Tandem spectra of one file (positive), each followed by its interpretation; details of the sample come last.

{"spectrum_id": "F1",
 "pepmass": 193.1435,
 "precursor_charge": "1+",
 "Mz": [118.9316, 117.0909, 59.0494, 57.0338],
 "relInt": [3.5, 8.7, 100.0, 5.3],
 "ion": ["", "C6H13O2+ loss of C3H8O2", "C3H7O+", "C3H5O+"]}
Annotation: Ion C9H21O4+, likely [M+H]+ of C9H20O4; structure open. Likely class: Organooxygen compounds. Estimated probability 0.98. RT 25.0 min.
Candidates for C9H20O4 [M+H]+, with the chance of each: 2-[2-(2-hydroxypropoxy)propoxy]propan-1-ol, CC(O)COC(C)COC(C)CO (0.21); 3-[3-(3-hydroxypropoxy)propoxy]propan-1-ol, OCCCOCCCOCCCO (0.13); 1-[2-(2-hydroxypropoxy)propoxy]propan-2-ol, CC(O)COCC(C)OCC(C)O (0.05); not listed (0.61)

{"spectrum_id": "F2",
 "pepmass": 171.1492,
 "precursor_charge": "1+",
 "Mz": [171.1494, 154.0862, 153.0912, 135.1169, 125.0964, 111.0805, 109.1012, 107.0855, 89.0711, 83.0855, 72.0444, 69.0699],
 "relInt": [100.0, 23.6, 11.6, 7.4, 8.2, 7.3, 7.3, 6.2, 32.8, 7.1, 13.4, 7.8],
 "ion": ["C9H19N2O+ (precursor)", "", "", "", "C8H13O+ loss of CH6N2", "C7H11O+ loss of C2H8N2", "C8H13+ loss of CH6N2O", "C8H11+ loss of CH8N2O", "C3H9N2O+ loss of C6H10", "C6H11+ loss of C3H8N2O", "C3H6NO+ loss of C6H13N", "C5H9+"]}
Annotation: Ion C9H19N2O+, likely [M+H]+ of C9H18N2O; structure open. Estimated probability 0.96. RT 34.4 min.

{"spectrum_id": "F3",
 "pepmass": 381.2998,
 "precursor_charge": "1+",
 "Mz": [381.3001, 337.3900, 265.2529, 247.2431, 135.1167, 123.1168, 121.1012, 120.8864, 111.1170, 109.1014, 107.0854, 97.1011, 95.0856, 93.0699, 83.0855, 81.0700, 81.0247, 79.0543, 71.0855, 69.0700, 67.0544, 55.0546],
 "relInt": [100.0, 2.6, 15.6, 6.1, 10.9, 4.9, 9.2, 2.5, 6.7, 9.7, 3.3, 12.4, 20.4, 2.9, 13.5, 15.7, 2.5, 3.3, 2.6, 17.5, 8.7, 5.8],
 "ion": ["C23H41O4+ (precursor)", "", "C18H33O+", "C18H31+", "C10H15+", "C9H15+", "C9H13+", "", "C8H15+", "C8H13+", "C8H11+", "C7H13+", "C7H11+", "C7H9+", "C6H11+", "C6H9+", "", "C6H7+", "C5H11+", "C5H9+", "C5H7+", "C4H7+"]}
Annotation: The ion is C23H41O4+. Likely class: Glycerolipids. Estimated probability 1.00. RT 24.4 min.

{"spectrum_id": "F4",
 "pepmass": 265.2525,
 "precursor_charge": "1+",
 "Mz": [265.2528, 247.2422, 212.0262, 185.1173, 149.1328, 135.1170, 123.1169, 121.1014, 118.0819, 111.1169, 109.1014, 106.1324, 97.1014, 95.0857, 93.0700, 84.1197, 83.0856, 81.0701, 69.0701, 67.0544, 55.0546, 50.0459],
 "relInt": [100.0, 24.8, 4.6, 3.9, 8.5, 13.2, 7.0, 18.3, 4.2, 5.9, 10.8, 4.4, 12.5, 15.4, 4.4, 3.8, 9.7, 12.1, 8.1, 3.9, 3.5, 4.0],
 "ion": ["C18H33O+ (precursor)", "C18H31+ loss of H2O", "", "", "C11H17+", "C10H15+", "C9H15+", "C9H13+", "", "C8H15+", "C8H13+", "", "C7H13+", "C7H11+", "C7H9+", "", "C6H11+", "C6H9+", "C5H9+", "C5H7+", "C4H7+", ""]}
Annotation: The ion is C18H33O+. Likely class: Fatty Acyls. Estimated probability 1.00. RT 23.8 min.

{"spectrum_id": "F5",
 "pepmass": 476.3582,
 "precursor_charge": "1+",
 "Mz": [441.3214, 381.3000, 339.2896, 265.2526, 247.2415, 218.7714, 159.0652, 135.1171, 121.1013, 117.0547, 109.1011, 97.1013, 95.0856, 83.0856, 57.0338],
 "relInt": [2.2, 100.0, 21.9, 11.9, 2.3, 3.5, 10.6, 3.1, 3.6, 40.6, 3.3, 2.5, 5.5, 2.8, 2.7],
 "ion": ["", "C23H41O4+ loss of C2H9NO3", "C21H39O3+", "C18H33O+", "", "", "C7H11O4+", "", "", "C5H9O3+", "", "", "C7H11+", "", ""]}
Annotation: Ion C25H50NO7+, likely [M+NH4]+ of C25H46O7; structure open. Estimated probability 0.99. RT 25.4 min.
Candidates for C25H46O7 [M+NH4]+, with the chance of each: CCCCCCCCCCCCCCCC(CC(=O)OC(CO)COC(C)=O)OC(C)=O (0.09); not listed (0.91)

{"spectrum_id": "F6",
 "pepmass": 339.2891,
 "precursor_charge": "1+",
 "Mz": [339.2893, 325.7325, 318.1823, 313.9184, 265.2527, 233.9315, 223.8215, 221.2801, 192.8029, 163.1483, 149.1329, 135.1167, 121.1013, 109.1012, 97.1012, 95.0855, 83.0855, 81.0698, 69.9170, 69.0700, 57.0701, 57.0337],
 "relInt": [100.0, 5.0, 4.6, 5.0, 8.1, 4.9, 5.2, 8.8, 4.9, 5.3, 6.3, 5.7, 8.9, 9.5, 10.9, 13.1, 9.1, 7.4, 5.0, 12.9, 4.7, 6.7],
 "ion": ["C21H39O3+ (precursor)", "", "", "", "C18H33O+ loss of C3H6O2", "", "", "", "", "C12H19+", "C11H17+", "C10H15+", "C9H13+", "C8H13+", "C7H13+", "C7H11+", "C6H11+", "C6H9+", "", "C5H9+", "C4H9+", "C3H5O+"]}
Annotation: The ion is C21H39O3+. Estimated probability 0.96. RT 23.8 min.

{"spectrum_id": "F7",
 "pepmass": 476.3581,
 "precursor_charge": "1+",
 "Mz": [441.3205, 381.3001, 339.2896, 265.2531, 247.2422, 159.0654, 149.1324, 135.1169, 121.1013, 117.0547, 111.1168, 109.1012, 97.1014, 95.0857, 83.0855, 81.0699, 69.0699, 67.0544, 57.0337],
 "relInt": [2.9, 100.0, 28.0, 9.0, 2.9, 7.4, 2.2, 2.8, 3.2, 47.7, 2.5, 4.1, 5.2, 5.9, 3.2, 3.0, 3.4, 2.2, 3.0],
 "ion": ["", "C23H41O4+ loss of C2H9NO3", "C21H39O3+", "C18H33O+", "", "C7H11O4+", "", "", "", "C5H9O3+", "", "C8H13+", "C7H13+", "C7H11+", "", "", "", "", ""]}
Annotation: Ion C25H50NO7+, likely [M+NH4]+ of C25H46O7; structure open. Estimated probability 0.99. RT 25.1 min.
Candidates for C25H46O7 [M+NH4]+, with the chance of each: CCCCCCCCCCCCCCCC(CC(=O)OC(CO)COC(C)=O)OC(C)=O (0.09); not listed (0.91)

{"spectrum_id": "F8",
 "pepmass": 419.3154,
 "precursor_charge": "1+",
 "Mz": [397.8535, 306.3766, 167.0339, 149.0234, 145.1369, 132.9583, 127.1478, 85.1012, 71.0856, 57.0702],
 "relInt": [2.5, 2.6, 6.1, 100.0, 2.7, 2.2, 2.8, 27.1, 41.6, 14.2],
 "ion": ["", "", "C8H7O4+", "C8H5O3+", "", "", "", "C6H13+", "C5H11+", "C4H9+"]}
Annotation: Precursor ion composition C26H43O4+; no structure assigned. RT 25.1 min.

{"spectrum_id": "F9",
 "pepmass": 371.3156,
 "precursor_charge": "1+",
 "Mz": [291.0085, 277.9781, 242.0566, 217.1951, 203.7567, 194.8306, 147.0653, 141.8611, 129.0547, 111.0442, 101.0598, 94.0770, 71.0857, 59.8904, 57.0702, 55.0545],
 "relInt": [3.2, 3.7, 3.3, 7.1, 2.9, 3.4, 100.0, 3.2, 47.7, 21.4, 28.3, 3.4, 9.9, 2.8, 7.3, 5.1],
 "ion": ["", "", "", "", "", "", "C6H11O4+", "", "C6H9O3+", "C6H7O2+", "C5H9O2+", "", "C5H11+", "", "C4H9+ (*CCCC)", "C4H7+"]}
Annotation: Neutral formula C22H42O4 ([M+H]+); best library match Di(2-ethylhexyl) adipate, SMILES CCCCC(CC)COC(=O)CCCCC(=O)OCC(CC)CCCC. Class: Lipids and lipid-like molecules / Fatty Acyls. RT 28.4 min.

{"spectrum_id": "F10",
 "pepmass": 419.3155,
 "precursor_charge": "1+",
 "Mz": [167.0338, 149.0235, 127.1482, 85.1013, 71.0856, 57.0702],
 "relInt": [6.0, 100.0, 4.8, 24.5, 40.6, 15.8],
 "ion": ["C8H7O4+", "C8H5O3+", "C9H19+", "C6H13+", "C5H11+", "C4H9+"]}
Annotation: Formula only (level 4): ion C26H43O4+; adduct uncertain. RT 25.9 min.

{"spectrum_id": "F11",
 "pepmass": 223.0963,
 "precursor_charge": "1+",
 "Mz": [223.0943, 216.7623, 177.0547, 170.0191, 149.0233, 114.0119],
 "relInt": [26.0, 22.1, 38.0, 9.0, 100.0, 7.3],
 "ion": ["C12H15O4+ (precursor)", "", "C10H9O3+ loss of C2H6O", "", "C8H5O3+ loss of C4H10O", ""]}
Annotation: Ion C12H15O4+, likely [M+H]+ of C12H14O4; structure open. Estimated probability 0.90. RT 26.6 min.
Candidates for C12H14O4 [M+H]+, with the chance of each: Diethyl phthalate, CCOC(=O)c1ccccc1C(=O)OCC (0.48); not listed (0.52)

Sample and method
Run type: blank
Method: laboratory 24
Title: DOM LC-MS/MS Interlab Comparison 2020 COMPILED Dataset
